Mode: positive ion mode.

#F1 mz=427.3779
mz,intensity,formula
57.070,8,C4H9+
71.085,14,C5H11+
81.070,5,C6H9+
121.101,11,C9H13+
122.104,5,
139.111,28,C9H15O+
140.115,13,
187.075,12,
203.127,100,C10H19O4+
204.131,60,
-> Likely formula C26H50O4 ([M+H]+, ion C26H51O4+). Likely class: Fatty Acyls. (p = 0.98). Observed at 21.5 min.
Structure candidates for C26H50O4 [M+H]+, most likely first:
- bis (2ethylhexyl) sebacate, CCCCC(CC)COC(=O)CCCCCCCCC(=O)OCC(CC)CCCC, p=0.30
- Dioctyl sebacate, CCCCCCCCOC(=O)CCCCCCCCC(=O)OCCCCCCCC, p=0.18
- bis(6-methylheptyl) decanedioate, CC(C)CCCCCOC(=O)CCCCCCCCC(=O)OCCCCCC(C)C, p=0.05
- bis(2-ethylhexyl) 2-ethyloctanedioate, CCCCC(CC)COC(=O)CCCCCC(CC)C(=O)OCC(CC)CCCC, p=0.04
- not listed, p=0.43

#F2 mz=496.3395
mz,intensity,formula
86.096,5,C5H12N+
104.107,68,C5H14NO+
105.110,14,
184.073,100,C5H15NO4P+
185.076,25,
479.335,6,
-> lysophosphatidylcholine; LPC 16:0; C24H50NO7P; [M+H]+. Observed at 21.5 min.

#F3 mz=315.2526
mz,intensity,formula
57.070,49,C4H9+
69.070,25,C5H9+
71.085,28,
81.069,38,C6H9+
91.054,42,C7H7+
92.057,33,
121.101,54,C9H13+
139.111,100,C9H15O+
185.116,45,C10H17O3+
203.127,48,C10H19O4+
-> Tentative: Dibutyl sebacate (C18H34O4, [M+H]+), CCCCOC(=O)CCCCCCCCC(=O)OCCCC, or a close isomer. Compound class: Lipids and lipid-like molecules / Fatty Acyls. Observed at 21.5 min.

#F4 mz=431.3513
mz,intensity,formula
57.070,8,C4H9+
71.085,8,C5H11+
151.075,15,C9H11O2+
165.091,8,C10H13O2+
167.070,100,C9H11O3+
193.086,14,C11H13O3+
203.106,8,C13H15O2+
207.102,16,C12H15O3+
221.117,10,C13H17O3+
431.353,15,C28H47O3+ (precursor)
-> Composition C28H47O3+; not identified further. Likely class: Prenol lipids. (p = 0.99). Observed at 21.6 min.

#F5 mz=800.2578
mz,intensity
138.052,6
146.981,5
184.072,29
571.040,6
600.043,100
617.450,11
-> Unassigned. Observed at 21.6 min.

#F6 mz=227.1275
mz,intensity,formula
55.018,12,C3H3O+
55.054,100,C4H7+
69.070,4,C5H9+
73.028,24,C3H5O2+
83.085,48,C6H11+
-> Composition C12H19O4+; not identified further. (p = 1.00). Observed at 21.6 min.

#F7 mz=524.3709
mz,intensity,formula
86.096,5,C5H12N+
104.107,64,C5H14NO+
184.073,100,C5H15NO4P+
506.362,6,
524.372,16,C26H55NO7P+ (precursor)
-> lysophosphatidylcholine; LPC 18:0; C26H54NO7P; [M+H]+. Branching and the place of the chain on the backbone are not determined. Observed at 21.7 min.

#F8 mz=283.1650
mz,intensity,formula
55.054,64,C4H7+
57.070,42,C4H9+
69.070,100,C5H9+
71.085,20,C5H11+
83.085,89,C6H11+
85.101,11,C6H13+
88.076,44,C4H10NO+
97.101,66,C7H13+
111.117,14,C8H15+
142.086,79,C7H12NO2+
-> Tentative composition C14H23N2O4+. (p = 0.76). Observed at 21.7 min.

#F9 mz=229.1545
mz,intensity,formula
55.054,15,C4H7+
69.070,28,C5H9+
83.085,7,C6H11+
88.075,10,C4H10NO+
95.085,10,C7H11+
100.075,100,C5H10NO+
108.044,12,C6H6NO+
114.091,16,C6H12NO+
115.075,9,C6H11O2+
151.038,8,
-> Tentative composition C11H21N2O3+. (p = 0.81). Observed at 21.7 min.

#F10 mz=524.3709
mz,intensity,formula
104.107,68,C5H14NO+
105.110,14,
184.073,100,C5H15NO4P+
185.076,21,
-> Level 3: LPC 18:0 | C26H54NO7P | [M+H]+. Observed at 21.7 min.

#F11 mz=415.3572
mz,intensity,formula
119.085,100,C9H11+
151.075,58,C9H11O2+
177.091,21,C11H13O2+
191.107,15,C12H15O2+
205.122,12,C13H17O2+
-> Composition C28H47O2+; not identified further. (p = 0.98). Observed at 21.7 min.

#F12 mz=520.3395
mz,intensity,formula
74.060,23,C3H8NO+
74.096,20,C4H12N+
104.107,62,C5H14NO+
163.111,5,C11H15O+
165.091,17,C10H13O2+
184.073,100,C5H15NO4P+
429.374,24,
502.329,4,C26H49NO6P+ (loss of H2O)
520.342,10,C26H51NO7P+ (precursor)
-> Fragments are those of a lysophosphatidylcholine. Mass fits LPC 18:2, C26H50NO7P, as [M+H]+. Observed at 21.7 min.

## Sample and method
Source: Homo sapiens
Mass spectrometer: Orbitrap Eclipse
Study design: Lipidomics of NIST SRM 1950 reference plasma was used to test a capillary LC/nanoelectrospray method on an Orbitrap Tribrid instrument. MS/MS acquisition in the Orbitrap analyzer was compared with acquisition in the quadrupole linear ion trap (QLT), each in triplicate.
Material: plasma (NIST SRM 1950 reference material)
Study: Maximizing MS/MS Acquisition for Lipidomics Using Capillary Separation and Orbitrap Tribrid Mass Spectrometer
